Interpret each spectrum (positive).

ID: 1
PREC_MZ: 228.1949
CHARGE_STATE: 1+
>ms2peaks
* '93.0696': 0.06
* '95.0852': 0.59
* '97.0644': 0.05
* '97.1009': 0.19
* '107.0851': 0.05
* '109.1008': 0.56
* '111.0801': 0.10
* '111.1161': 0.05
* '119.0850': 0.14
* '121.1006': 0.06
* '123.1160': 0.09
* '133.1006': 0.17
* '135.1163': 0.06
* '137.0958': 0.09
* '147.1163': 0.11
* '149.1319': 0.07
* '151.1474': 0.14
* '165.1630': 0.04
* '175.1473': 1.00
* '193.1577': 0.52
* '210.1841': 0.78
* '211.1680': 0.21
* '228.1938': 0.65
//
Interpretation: The ion is C13H26NO2+. Likely class: Fatty Acyls. Confidence 1.00. RT 321 s.
Annotated peaks: 93.0696 C7H9+; 95.0852 C7H11+; 97.0644 C6H9O+; 97.1009 C7H13+; 107.0851 C8H11+; 109.1008 C8H13+; 111.0801 C7H11O+; 111.1161 C8H15+; 119.0850 C9H11+; 121.1006 C9H13+; 123.1160 C9H15+; 133.1006 C10H13+ (loss of C3H13NO2); 135.1163 C10H15+ (loss of C3H11NO2); 147.1163 C11H15+ (loss of C2H11NO2); 149.1319 C11H17+ (loss of C2H9NO2); 151.1474 C11H19+ (loss of C2H7NO2); 165.1630 C12H21+ (loss of CH5NO2); 175.1473 C13H19+ (loss of 2 H2O + NH3); 193.1577 C13H21O+ (loss of H2O + NH3); 210.1841 C13H24NO+ (loss of H2O); 211.1680 C13H23O2+ (loss of NH3); 228.1938 C13H26NO2+ (precursor)

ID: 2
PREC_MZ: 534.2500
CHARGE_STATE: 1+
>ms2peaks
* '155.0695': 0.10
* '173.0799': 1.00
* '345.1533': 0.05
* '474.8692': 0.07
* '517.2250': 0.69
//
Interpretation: Likely formula C24H36O12 ([M+NH4]+, ion C24H40NO12+). Confidence 0.90. RT 344 s.
Ranked candidates for C24H36O12 [M+NH4]+: O=C1CCCCC(=O)OCCOC(=O)CCCCC(=O)OCCOC(=O)CCCCC(=O)OCCO1 (in silico) 0.22; other 0.78
Annotated peaks: 155.0695 C8H11O3+; 173.0799 C8H13O4+; 345.1533 C16H25O8+; 517.2250 C24H37O12+ (loss of NH3)

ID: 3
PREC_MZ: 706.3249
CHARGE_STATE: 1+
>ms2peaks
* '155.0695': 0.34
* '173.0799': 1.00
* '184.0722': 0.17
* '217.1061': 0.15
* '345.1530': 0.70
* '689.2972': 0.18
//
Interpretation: The ion is C32H52NO16+. Confidence 0.97. RT 376 s.
Annotated peaks: 155.0695 C8H11O3+; 173.0799 C8H13O4+; 184.0722 C9H12O4+•; 217.1061 C10H17O5+; 345.1530 C16H25O8+; 689.2972 C32H49O16+ (loss of NH3)

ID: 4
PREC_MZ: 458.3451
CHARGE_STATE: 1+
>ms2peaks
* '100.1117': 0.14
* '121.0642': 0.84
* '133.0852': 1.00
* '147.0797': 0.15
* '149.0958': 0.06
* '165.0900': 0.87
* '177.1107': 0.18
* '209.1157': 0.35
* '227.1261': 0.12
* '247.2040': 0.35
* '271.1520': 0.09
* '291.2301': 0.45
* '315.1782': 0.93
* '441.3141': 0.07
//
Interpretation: The ion is C25H48NO6+. Confidence 1.00. RT 858 s.
Annotated peaks: 121.0642 C8H9O+; 147.0797 C10H11O+; 149.0958 C10H13O+; 165.0900 C10H13O2+; 209.1157 C12H17O3+; 227.1261 C12H19O4+; 247.2040 C17H27O+; 271.1520 C14H23O5+; 315.1782 C16H27O6+

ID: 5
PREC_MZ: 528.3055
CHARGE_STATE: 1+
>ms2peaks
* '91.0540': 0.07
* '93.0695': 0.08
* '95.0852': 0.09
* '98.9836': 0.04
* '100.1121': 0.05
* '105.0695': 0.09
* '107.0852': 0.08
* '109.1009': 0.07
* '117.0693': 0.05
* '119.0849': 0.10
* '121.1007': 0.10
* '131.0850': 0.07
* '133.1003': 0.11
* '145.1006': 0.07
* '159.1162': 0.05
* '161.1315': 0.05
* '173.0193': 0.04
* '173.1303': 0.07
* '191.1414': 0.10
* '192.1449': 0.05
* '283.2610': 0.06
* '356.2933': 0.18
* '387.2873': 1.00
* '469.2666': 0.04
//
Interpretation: LPE 22:5, C27H46NO7P, [M+H]+; lysophosphatidylethanolamine by its class-specific fragments. RT 876 s.
Annotated peaks: 91.0540 C7H7+; 93.0695 C7H9+; 95.0852 C7H11+; 98.9836 H4O4P+; 100.1121 C6H14N+; 105.0695 C8H9+; 107.0852 C8H11+; 109.1009 C8H13+; 117.0693 C9H9+; 119.0849 C9H11+; 121.1007 C9H13+; 131.0850 C10H11+; 133.1003 C10H13+; 145.1006 C11H13+; 159.1162 C12H15+; 161.1315 C12H17+; 173.0193 C3H10O6P+; 191.1414 C13H19O+; 283.2610 C18H35O2+; 356.2933 C24H38NO+; 387.2873 C25H39O3+

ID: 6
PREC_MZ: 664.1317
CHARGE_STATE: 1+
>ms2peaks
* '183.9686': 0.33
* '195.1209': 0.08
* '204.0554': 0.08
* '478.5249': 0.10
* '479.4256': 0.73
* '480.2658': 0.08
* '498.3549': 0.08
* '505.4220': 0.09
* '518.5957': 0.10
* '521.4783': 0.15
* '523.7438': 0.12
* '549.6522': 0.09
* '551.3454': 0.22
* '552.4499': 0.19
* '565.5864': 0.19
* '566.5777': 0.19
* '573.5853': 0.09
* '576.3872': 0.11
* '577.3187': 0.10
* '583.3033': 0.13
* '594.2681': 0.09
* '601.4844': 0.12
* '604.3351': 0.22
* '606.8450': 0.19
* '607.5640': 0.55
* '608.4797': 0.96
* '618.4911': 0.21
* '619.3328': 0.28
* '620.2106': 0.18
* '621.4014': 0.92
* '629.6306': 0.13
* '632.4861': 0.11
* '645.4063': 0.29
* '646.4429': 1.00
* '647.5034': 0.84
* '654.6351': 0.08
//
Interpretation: Unknown. RT 929 s.

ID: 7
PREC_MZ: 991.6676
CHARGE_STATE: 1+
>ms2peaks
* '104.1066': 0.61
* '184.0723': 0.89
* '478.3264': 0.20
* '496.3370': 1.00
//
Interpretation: The ion is C48H101N2O14P2+. Likely class: Glycerophospholipids. Confidence 0.99. RT 956 s.
Annotated peaks: 104.1066 C5H14NO+; 184.0723 C5H15NO4P+; 478.3264 C24H49NO6P+; 496.3370 C24H51NO7P+

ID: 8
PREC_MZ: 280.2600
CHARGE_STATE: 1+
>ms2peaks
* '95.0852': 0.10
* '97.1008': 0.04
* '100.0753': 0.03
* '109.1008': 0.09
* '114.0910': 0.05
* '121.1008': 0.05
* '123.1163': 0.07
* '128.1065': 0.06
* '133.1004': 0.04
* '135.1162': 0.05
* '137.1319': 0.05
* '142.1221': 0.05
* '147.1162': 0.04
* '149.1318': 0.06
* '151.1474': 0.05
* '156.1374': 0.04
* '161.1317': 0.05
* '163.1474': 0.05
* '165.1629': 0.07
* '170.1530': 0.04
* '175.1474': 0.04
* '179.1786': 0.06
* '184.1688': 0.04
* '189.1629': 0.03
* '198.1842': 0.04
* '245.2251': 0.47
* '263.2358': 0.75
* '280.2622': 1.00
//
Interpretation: The ion is C18H34NO+. Likely class: Fatty Acyls. Confidence 1.00. RT 1082 s.
Annotated peaks: 95.0852 C7H11+; 97.1008 C7H13+; 100.0753 C5H10NO+; 109.1008 C8H13+; 114.0910 C6H12NO+; 121.1008 C9H13+; 123.1163 C9H15+; 128.1065 C7H14NO+; 133.1004 C10H13+; 135.1162 C10H15+; 137.1319 C10H17+; 142.1221 C8H16NO+; 147.1162 C11H15+; 149.1318 C11H17+; 151.1474 C11H19+; 156.1374 C9H18NO+; 163.1474 C12H19+; 165.1629 C12H21+; 170.1530 C10H20NO+; 179.1786 C13H23+; 184.1688 C11H22NO+ (loss of C7H12); 198.1842 C12H24NO+ (loss of C6H10); 245.2251 C18H29+ (loss of H2O + NH3); 263.2358 C18H31O+ (loss of NH3); 280.2622 C18H34NO+ (precursor)

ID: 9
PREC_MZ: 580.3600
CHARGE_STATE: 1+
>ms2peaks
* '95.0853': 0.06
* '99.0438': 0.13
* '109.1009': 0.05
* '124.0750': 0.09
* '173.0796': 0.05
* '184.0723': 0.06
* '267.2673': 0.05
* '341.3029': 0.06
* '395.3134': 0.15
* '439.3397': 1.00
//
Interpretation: The ion is C28H55NO9P+. Likely class: Glycerophospholipids. Confidence 0.99. RT 1279 s.
Annotated peaks: 95.0853 C7H11+; 99.0438 C5H7O2+; 109.1009 C8H13+; 124.0750 C7H10NO+; 173.0796 C8H13O4+; 184.0723 C5H15NO4P+; 267.2673 C18H35O+; 341.3029 C21H41O3+; 395.3134 C24H43O4+; 439.3397 C26H47O5+

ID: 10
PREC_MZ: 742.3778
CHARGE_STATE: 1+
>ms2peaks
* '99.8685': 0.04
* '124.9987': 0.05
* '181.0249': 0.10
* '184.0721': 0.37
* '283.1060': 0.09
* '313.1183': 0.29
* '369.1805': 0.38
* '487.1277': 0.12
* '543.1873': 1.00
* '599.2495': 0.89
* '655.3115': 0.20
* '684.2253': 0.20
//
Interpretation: Level 4: C39H48FN9O5 | [M+H]+. RT 1850 s.
Annotated peaks: 181.0249 C4H6FN2O5+; 184.0721 C4H11FN3O4+; 543.1873 C27H24FN8O4+; 599.2495 C31H32FN8O4+; 655.3115 C35H40FN8O4+ (loss of C4H9NO)

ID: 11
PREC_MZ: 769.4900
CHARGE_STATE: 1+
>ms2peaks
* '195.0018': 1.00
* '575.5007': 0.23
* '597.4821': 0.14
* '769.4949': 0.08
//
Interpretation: Likely formula C40H75O10P ([M+Na]+, ion C40H75NaO10P+). Likely class: Glycerophospholipids. Confidence 0.95. RT 2309 s.
Annotated peaks: 195.0018 C3H9NaO6P+; 769.4949 C40H75NaO10P+ (precursor)

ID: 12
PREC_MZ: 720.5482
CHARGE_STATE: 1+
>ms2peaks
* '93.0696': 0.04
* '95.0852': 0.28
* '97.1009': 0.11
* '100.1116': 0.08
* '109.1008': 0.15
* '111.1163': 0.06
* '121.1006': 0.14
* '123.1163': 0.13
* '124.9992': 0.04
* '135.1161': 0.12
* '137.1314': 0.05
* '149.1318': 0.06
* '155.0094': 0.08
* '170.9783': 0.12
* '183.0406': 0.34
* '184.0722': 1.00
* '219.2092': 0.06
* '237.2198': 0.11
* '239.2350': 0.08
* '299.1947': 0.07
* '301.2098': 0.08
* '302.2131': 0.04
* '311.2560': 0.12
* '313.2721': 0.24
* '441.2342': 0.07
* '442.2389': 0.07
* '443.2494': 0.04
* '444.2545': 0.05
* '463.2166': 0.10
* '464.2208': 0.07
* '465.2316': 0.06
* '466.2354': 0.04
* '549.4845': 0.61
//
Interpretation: Level 3: PC 31:0 | C39H78NO8P | [M+H]+. RT 2520 s.
Annotated peaks: 93.0696 C7H9+; 95.0852 C7H11+; 97.1009 C7H13+; 100.1116 C6H14N+; 109.1008 C8H13+; 111.1163 C8H15+; 121.1006 C9H13+; 123.1163 C9H15+; 124.9992 C2H6O4P+; 135.1161 C10H15+; 137.1314 C10H17+; 149.1318 C11H17+; 155.0094 C3H8O5P+; 183.0406 C5H12O5P+; 184.0722 C5H15NO4P+; 219.2092 C16H27+; 237.2198 C16H29O+; 239.2350 C16H31O+; 311.2560 C19H35O3+; 313.2721 C19H37O3+; 549.4845 C35H65O4+

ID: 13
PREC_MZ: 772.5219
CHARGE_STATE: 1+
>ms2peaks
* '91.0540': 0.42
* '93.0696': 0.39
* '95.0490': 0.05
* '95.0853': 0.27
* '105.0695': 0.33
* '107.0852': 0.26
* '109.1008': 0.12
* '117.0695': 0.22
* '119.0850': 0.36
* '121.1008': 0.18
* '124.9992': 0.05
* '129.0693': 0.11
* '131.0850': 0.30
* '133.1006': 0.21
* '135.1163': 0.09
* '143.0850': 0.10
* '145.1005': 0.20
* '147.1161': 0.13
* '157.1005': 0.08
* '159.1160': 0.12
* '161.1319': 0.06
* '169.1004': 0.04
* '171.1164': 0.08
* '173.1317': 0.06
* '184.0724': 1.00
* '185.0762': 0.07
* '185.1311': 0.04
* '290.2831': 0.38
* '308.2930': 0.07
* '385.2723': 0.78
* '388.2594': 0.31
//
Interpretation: The ion is C45H75NO7P+. Confidence 0.99. RT 2905 s.
Annotated peaks: 91.0540 C7H7+; 93.0696 C7H9+; 95.0490 C6H7O+; 95.0853 C7H11+; 105.0695 C8H9+; 107.0852 C8H11+; 109.1008 C8H13+; 117.0695 C9H9+; 119.0850 C9H11+; 121.1008 C9H13+; 124.9992 C2H6O4P+; 129.0693 C10H9+; 131.0850 C10H11+; 133.1006 C10H13+; 135.1163 C10H15+; 143.0850 C11H11+; 145.1005 C11H13+; 147.1161 C11H15+; 157.1005 C12H13+; 159.1160 C12H15+; 161.1319 C12H17+; 169.1004 C13H13+; 171.1164 C13H15+; 173.1317 C13H17+; 184.0724 C5H15NO4P+; 185.1311 C14H17+; 290.2831 C20H36N+; 308.2930 C20H38NO+; 385.2723 C25H37O3+; 388.2594 C20H39NO4P+

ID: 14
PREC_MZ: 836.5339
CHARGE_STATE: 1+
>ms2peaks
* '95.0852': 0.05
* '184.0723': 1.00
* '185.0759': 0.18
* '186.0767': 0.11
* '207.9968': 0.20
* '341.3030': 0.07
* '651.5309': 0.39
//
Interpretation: Likely formula C46H78NO10P ([M+H]+, ion C46H79NO10P+). Likely class: Glycerophospholipids. Confidence 0.98. RT 2930 s.
Annotated peaks: 95.0852 C7H11+; 184.0723 C5H15NO4P+; 341.3030 C21H41O3+

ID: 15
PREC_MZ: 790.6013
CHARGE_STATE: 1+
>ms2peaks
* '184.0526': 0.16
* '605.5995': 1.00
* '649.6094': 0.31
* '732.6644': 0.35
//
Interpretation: Not annotated. RT 2937 s.

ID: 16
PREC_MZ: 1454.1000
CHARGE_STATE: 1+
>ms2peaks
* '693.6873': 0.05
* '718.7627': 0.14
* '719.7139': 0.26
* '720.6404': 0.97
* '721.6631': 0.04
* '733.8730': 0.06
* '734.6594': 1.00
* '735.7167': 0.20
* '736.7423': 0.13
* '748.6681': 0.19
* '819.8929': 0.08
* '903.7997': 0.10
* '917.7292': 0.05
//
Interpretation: No annotation. RT 3220 s.

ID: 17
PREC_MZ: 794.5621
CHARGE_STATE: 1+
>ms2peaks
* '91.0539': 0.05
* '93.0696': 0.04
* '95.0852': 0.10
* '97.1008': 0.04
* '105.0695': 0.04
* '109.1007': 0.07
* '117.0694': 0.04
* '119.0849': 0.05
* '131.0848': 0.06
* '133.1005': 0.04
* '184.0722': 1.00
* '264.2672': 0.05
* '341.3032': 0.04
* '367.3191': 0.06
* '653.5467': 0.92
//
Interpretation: The ion is C45H81NO8P+. Confidence 1.00. RT 3284 s.
Annotated peaks: 91.0539 C7H7+; 93.0696 C7H9+; 95.0852 C7H11+; 97.1008 C7H13+; 105.0695 C8H9+; 109.1007 C8H13+; 117.0694 C9H9+; 119.0849 C9H11+; 131.0848 C10H11+; 133.1005 C10H13+; 184.0722 C5H15NO4P+; 264.2672 C18H34N+; 341.3032 C21H41O3+; 367.3191 C23H43O3+; 653.5467 C43H73O4+

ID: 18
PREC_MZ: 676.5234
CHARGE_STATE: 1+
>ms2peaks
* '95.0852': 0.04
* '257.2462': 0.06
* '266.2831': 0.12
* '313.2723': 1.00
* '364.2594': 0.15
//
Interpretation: Likely formula C37H74NO7P ([M+H]+, ion C37H75NO7P+). Confidence 0.98. RT 3329 s.
Annotated peaks: 95.0852 C7H11+; 257.2462 C16H33O2+; 266.2831 C18H36N+; 313.2723 C19H37O3+; 364.2594 C18H39NO4P+

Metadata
Source: Mus musculus
Acquired on: LTQ Orbitrap Velos
Treatment: mock infection (PBS)
Method: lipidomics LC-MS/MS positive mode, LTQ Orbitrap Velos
Time: 4 days
Material: lung
Study: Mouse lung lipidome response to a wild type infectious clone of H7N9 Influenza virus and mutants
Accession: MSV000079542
